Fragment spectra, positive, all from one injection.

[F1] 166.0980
80.9433:5
112.0874:5 C5H10N3+ loss of C3H2O
123.0772:8
124.0865:83 C6H10N3+ loss of C2H2O
125.0891:16
126.0374:4
148.0862:5 C8H10N3+ loss of H2O
166.0974:100 C8H12N3O+ (precursor)
ID: C8H12N3O+; most likely C8H11N3O as [M+H]+. No structure assigned. Class: Organonitrogen compounds. RT 8.9 min.
Structure candidates for C8H11N3O [M+H]+, most likely first: 0.05 N-(4,6-dimethylpyrimidin-2-yl)acetamide, CC(=O)Nc1nc(C)cc(C)n1; 0.05 N-(2,5-dimethylpyrimidin-4-yl)acetamide, CC(=O)Nc1nc(C)ncc1C (in silico); 0.90 something else

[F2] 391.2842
95.0836:8
113.1465:8
148.8220:7
149.0240:100 C8H5O3+
150.0279:9
151.1351:7
167.0341:14 C8H7O4+
210.8901:7
254.1413:10
304.2956:7
328.2640:7
349.3641:10
350.3818:8
389.3576:7
ID: The ion is C24H39O4+. Class: Benzene and substituted derivatives. RT 8.6 min.

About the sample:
Instrument: maXis
Run details: run type: blank; method: C18 reversed-phase, positive mode, maXis
Project: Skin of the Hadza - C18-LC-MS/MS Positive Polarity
Keywords: food, honey, plants, environment
Accession: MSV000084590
